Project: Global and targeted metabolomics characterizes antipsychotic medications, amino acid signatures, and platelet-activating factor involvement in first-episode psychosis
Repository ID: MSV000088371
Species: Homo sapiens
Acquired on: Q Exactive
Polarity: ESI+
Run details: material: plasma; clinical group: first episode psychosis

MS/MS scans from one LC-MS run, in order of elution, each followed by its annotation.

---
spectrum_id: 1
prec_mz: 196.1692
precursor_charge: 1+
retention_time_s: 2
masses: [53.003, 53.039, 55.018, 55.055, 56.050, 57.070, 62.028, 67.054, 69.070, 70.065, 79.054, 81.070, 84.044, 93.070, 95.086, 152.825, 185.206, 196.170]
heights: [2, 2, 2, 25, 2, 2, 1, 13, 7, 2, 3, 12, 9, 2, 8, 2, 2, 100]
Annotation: Ion C12H22NO+, likely [M+H]+ of C12H21NO; structure open.
Candidates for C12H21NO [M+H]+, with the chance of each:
- 5-[(E)-oct-1-enyl]pyrrolidin-2-one, CCCCCCC=CC1CCC(=O)N1, p=16%
- other, p=84%
Peaks:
- 196.170 precursor
- 95.086 C7H11+
- 93.070 C7H9+
- 84.044 C4H6NO+
- 81.070 C6H9+
- 79.054 C6H7+
- 70.065 C4H8N+
- 69.070 C5H9+
- 67.054 C5H7+
- 57.070 C4H9+
- 56.050 C3H6N+
- 55.055 C4H7+
- 55.018 C3H3O+
- 53.039 C4H5+
- 53.003 C3HO+

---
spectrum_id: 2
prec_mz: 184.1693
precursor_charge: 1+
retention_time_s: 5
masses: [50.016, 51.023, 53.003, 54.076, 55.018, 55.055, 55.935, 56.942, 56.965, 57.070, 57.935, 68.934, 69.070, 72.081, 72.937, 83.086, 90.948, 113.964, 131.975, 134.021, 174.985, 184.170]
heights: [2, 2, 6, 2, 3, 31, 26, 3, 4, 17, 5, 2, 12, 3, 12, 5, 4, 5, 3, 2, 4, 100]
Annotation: Composition C11H22NO+; not identified further.
Peaks:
- 184.170 precursor
- 83.086 C6H11+
- 72.081 C4H10N+
- 69.070 C5H9+
- 57.070 C4H9+
- 55.055 C4H7+
- 55.018 C3H3O+
- 53.003 C3HO+
- 51.023 C4H3+

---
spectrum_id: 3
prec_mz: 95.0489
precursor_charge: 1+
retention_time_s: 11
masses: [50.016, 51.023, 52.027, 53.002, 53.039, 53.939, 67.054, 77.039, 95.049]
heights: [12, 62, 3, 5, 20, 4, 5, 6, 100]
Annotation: Composition C6H7O+; not identified further.
Peaks:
- 95.049 precursor
- 77.039 C6H5+ (H2O lost)
- 67.054 C5H7+ (CO lost)
- 53.039 C4H5+ (C2H2O lost)
- 53.002 C3HO+ (C3H6 lost)
- 51.023 C4H3+ (C2H4O lost)
- 50.016 C4H2+•

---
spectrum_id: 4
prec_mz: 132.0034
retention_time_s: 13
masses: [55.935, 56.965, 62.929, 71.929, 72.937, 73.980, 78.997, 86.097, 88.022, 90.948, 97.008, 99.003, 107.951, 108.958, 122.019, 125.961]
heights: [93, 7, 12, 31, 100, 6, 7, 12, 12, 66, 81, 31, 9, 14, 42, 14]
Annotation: Not annotated.

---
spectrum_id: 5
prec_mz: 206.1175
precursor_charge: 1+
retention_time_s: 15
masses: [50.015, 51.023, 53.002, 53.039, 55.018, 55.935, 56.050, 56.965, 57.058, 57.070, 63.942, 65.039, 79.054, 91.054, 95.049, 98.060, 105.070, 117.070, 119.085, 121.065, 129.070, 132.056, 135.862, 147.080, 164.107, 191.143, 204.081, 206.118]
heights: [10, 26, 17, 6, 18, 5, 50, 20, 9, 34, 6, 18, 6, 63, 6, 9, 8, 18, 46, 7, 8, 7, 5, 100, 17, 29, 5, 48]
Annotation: Composition C12H16NO2+; not identified further.
Peaks:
- 206.118 precursor
- 164.107 C10H14NO+ (C2H2O lost)
- 147.080 C10H11O+ (C2H5NO lost)
- 129.070 C10H9+ (C2H7NO2 lost)
- 121.065 C8H9O+ (C4H7NO lost)
- 119.085 C9H11+ (C3H5NO2 lost)
- 117.070 C9H9+ (C3H7NO2 lost)
- 105.070 C8H9+
- 98.060 C5H8NO+
- 95.049 C6H7O+
- 91.054 C7H7+
- 79.054 C6H7+
- 65.039 C5H5+
- 57.070 C4H9+
- 56.050 C3H6N+
- 55.018 C3H3O+
- 53.039 C4H5+
- 53.002 C3HO+
- 51.023 C4H3+

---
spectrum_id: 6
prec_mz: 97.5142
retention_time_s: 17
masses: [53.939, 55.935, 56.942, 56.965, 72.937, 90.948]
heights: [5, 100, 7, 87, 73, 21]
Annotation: Not annotated.

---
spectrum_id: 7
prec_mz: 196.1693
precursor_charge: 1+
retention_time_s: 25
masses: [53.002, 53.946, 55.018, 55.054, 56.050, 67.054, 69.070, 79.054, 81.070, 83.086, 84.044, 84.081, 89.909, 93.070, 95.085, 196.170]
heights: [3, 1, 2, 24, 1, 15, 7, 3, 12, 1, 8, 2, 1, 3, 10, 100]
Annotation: Ion C12H22NO+, likely [M+H]+ of C12H21NO; structure open.
Candidates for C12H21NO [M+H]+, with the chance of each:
- 5-[(E)-oct-1-enyl]pyrrolidin-2-one, CCCCCCC=CC1CCC(=O)N1, p=16%
- other, p=84%
Peaks:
- 196.170 precursor
- 95.085 C7H11+
- 93.070 C7H9+
- 84.081 C5H10N+
- 84.044 C4H6NO+
- 83.086 C6H11+
- 81.070 C6H9+
- 79.054 C6H7+
- 69.070 C5H9+
- 67.054 C5H7+
- 56.050 C3H6N+
- 55.054 C4H7+
- 55.018 C3H3O+
- 53.002 C3HO+

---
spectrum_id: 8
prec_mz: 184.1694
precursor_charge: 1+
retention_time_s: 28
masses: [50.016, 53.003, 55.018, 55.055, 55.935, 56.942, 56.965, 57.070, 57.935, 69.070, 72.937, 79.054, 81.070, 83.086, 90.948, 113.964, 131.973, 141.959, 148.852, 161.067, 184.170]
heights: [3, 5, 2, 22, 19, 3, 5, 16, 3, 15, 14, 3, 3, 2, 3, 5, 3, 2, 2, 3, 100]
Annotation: Composition C11H22NO+; not identified further.
Peaks:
- 184.170 precursor
- 83.086 C6H11+
- 81.070 C6H9+
- 79.054 C6H7+
- 69.070 C5H9+
- 57.070 C4H9+
- 55.055 C4H7+
- 55.018 C3H3O+
- 53.003 C3HO+
- 50.016 C4H2+•

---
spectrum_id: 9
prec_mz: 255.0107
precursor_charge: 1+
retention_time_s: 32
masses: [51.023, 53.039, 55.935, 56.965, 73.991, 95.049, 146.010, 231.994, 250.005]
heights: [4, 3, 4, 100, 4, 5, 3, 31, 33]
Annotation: No annotation.

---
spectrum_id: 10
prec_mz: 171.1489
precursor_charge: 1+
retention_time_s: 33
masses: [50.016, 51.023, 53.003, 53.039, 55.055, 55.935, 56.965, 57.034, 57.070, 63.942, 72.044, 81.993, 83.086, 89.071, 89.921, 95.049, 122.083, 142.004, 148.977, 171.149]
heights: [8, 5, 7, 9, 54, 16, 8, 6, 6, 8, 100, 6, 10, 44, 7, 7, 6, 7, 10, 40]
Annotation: Ion C9H19N2O+, likely [M+H]+ of C9H18N2O; structure open.
Candidates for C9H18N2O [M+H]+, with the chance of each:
- 3-Cyclohexyl-1,1-dimethylurea, CN(C)C(=O)NC1CCCCC1, p=30%
- N,N,4,4,6-pentamethyl-5,6-dihydro-1,3-oxazin-2-amine, CC1CC(C)(C)N=C(N(C)C)O1, p=3%
- other, p=67%
Peaks:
- 171.149 precursor
- 89.071 C3H9N2O+ (C6H10 lost)
- 83.086 C6H11+ (C3H8N2O lost)
- 72.044 C3H6NO+ (C6H13N lost)
- 57.070 C4H9+
- 57.034 C3H5O+
- 55.055 C4H7+
- 53.039 C4H5+
- 53.003 C3HO+
- 51.023 C4H3+

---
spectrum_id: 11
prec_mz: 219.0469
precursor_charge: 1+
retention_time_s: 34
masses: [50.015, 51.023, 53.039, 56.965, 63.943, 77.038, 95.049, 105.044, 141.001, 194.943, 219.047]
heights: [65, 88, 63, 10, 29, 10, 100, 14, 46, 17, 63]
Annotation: C12H10O2S, seen as [M+H]+; assigned to Diphenylsulfone, O=S(=O)(c1ccccc1)c1ccccc1. Class: Benzene and substituted derivatives.
Candidates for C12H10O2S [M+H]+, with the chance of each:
- Diphenylsulfone, O=S(=O)(c1ccccc1)c1ccccc1, p=93%
- other, p=7%
Peaks:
- 219.047 precursor
- 141.001 C6H5O2S+ (C6H6 lost)
- 95.049 C6H7O+
- 77.038 C6H5+ phenyl
- 53.039 C4H5+
- 51.023 C4H3+
- 50.015 C4H2+•

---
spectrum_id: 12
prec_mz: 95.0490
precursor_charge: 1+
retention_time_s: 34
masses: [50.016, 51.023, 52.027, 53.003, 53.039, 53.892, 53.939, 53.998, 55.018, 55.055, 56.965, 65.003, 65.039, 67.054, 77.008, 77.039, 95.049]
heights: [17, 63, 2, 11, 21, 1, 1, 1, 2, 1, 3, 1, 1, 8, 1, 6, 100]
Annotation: Composition C6H7O+; not identified further. Class: Phenols. Possibly formed in the source.
Peaks:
- 95.049 precursor
- 77.039 C6H5+ (H2O lost)
- 67.054 C5H7+ (CO lost)
- 53.039 C4H5+ (C2H2O lost)
- 53.003 C3HO+ (C3H6 lost)
- 51.023 C4H3+ (C2H4O lost)
- 50.016 C4H2+•

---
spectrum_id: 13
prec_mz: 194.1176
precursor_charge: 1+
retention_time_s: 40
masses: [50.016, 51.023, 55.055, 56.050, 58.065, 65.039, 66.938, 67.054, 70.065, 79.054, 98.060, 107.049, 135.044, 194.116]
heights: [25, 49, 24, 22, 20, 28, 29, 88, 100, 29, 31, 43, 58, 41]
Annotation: Composition C11H16NO2+; not identified further.
Peaks:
- 194.116 precursor
- 135.044 C8H7O2+ (C3H9N lost)
- 107.049 C7H7O+ (C4H9NO lost)
- 98.060 C5H8NO+ (C6H8O lost)
- 79.054 C6H7+
- 70.065 C4H8N+
- 67.054 C5H7+
- 65.039 C5H5+
- 58.065 C3H8N+
- 56.050 C3H6N+
- 55.055 C4H7+
- 51.023 C4H3+
- 50.016 C4H2+•

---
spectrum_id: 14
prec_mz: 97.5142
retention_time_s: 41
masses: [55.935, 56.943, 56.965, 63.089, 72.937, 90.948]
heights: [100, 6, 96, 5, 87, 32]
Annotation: Unassigned.

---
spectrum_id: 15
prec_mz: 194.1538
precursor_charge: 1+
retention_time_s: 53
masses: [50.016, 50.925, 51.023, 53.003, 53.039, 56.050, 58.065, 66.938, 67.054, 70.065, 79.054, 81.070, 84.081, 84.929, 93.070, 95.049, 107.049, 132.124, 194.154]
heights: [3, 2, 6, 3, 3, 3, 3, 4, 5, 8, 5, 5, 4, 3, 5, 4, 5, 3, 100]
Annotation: Composition C12H20NO+; not identified further.
Peaks:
- 194.154 precursor
- 107.049 C7H7O+ (C5H13N lost)
- 95.049 C6H7O+ (C6H13N lost)
- 93.070 C7H9+
- 84.081 C5H10N+
- 81.070 C6H9+
- 79.054 C6H7+
- 70.065 C4H8N+
- 67.054 C5H7+
- 58.065 C3H8N+
- 56.050 C3H6N+
- 53.039 C4H5+
- 53.003 C3HO+
- 51.023 C4H3+
- 50.016 C4H2+•

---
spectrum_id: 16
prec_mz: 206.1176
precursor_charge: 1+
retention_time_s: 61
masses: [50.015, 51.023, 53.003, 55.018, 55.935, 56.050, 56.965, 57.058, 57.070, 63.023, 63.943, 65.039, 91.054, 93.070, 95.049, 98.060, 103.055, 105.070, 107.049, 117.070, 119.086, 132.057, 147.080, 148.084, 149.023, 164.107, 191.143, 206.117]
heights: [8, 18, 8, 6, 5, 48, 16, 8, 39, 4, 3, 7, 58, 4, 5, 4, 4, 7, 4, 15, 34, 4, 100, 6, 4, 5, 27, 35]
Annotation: Composition C12H16NO2+; not identified further.
Peaks:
- 206.117 precursor
- 164.107 C10H14NO+ (C2H2O lost)
- 147.080 C10H11O+ (C2H5NO lost)
- 119.086 C9H11+ (C3H5NO2 lost)
- 117.070 C9H9+ (C3H7NO2 lost)
- 105.070 C8H9+
- 103.055 C8H7+
- 95.049 C6H7O+
- 91.054 C7H7+
- 65.039 C5H5+
- 57.070 C4H9+
- 56.050 C3H6N+
- 55.018 C3H3O+
- 53.003 C3HO+
- 51.023 C4H3+

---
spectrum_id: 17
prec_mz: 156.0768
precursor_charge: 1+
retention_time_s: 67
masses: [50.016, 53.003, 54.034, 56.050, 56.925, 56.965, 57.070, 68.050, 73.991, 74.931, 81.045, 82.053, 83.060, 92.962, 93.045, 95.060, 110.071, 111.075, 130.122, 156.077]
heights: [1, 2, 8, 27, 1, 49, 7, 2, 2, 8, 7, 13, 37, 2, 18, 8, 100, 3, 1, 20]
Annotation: C6H9N3O2, seen as [M+H]+; assigned to histidine, NC(Cc1c[nH]cn1)C(=O)O. Class: Carboxylic acids and derivatives.
Candidates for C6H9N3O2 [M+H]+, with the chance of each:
- histidine, NC(Cc1c[nH]cn1)C(=O)O, p=91%
- other, p=9%
Peaks:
- 156.077 precursor
- 110.071 C5H8N3+ histidine immonium
- 95.060 C5H7N2+ (CH3NO2 lost)
- 93.045 C5H5N2+ (CH5NO2 lost)
- 83.060 C4H7N2+ (C2H3NO2 lost)
- 81.045 C4H5N2+ (C2H5NO2 lost)
- 57.070 C4H9+ (C2HN3O2 lost)
- 56.050 C3H6N+
- 54.034 C3H4N+

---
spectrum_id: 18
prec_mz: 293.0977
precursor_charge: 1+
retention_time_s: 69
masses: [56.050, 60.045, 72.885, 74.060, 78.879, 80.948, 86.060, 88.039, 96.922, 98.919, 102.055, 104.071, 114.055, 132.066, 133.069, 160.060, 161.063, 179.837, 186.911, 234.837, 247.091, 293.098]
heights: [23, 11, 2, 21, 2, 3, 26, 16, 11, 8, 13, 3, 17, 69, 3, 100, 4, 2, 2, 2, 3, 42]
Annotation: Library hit: EDTA; C10H16N2O8; [M+H]+; O=C(O)CN(CCN(CC(=O)O)CC(=O)O)CC(=O)O. (Carboxylic acids and derivatives).
Peaks:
- 293.098 precursor
- 160.060 C6H10NO4+
- 132.066 C5H10NO3+
- 114.055 C5H8NO2+
- 104.071 C4H10NO2+
- 102.055 C4H8NO2+
- 88.039 C3H6NO2+
- 86.060 C4H8NO+
- 74.060 C3H8NO+
- 60.045 C2H6NO+
- 56.050 C3H6N+

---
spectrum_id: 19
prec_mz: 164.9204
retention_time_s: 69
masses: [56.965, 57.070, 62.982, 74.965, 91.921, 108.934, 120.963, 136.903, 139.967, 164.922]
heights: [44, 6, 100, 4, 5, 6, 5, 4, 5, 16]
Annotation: Not annotated.

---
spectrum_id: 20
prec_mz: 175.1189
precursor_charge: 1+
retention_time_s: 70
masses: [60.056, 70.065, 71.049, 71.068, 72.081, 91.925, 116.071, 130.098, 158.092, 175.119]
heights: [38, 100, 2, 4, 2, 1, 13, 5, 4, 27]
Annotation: C6H14N4O2, seen as [M+H]+. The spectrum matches Arginine, N=C(N)NCCCC(N)C(=O)O (MSI level 2). Regioisomers cannot be ruled out by MS2. Class: Carboxylic acids and derivatives.
Peaks:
- 175.119 precursor
- 158.092 C6H12N3O2+ (NH3 lost)
- 130.098 C5H12N3O+ (CH3NO lost)
- 116.071 C5H10NO2+ (CH5N3 lost)
- 72.081 C4H10N+
- 71.049 C4H7O+
- 70.065 C4H8N+

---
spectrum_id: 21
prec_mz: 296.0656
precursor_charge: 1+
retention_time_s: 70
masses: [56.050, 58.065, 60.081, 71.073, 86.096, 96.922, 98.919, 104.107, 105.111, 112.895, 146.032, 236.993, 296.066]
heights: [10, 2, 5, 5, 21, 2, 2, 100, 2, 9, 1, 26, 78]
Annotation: C8H20NO6P, seen as [M+K]+; assigned to Glycero-3-phosphocholine, C[N+](C)(C)CCOP(=O)([O-])OCC(O)CO. Class: Glycerophospholipids.
Candidates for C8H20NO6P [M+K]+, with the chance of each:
- Glycero-3-phosphocholine, C[N+](C)(C)CCOP(=O)([O-])OCC(O)CO, p=94%
- other, p=6%
Peaks:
- 296.066 precursor
- 236.993 C5H11KO6P+ (C3H9N lost)
- 104.107 C5H14NO+ choline
- 86.096 C5H12N+
- 60.081 C3H10N+ protonated trimethylamine
- 56.050 C3H6N+

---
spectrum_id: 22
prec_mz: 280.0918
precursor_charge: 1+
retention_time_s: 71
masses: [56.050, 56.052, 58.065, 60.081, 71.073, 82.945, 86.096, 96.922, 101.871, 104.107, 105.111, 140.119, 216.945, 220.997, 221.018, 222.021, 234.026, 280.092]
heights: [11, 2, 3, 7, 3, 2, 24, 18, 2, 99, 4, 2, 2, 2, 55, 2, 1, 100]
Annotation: Putatively Glycero-3-phosphocholine (C8H20NO6P, [M+Na]+): C[N+](C)(C)CCOP(=O)([O-])OCC(O)CO Stereochemistry is not determined. Belongs to Lipids and lipid-like molecules > Glycerophospholipids.
Peaks:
- 280.092 precursor
- 221.018 C5H11NaO6P+ (C3H9N lost)
- 104.107 C5H14NO+ choline
- 86.096 C5H12N+
- 60.081 C3H10N+ protonated trimethylamine
- 58.065 C3H8N+ dimethyliminium
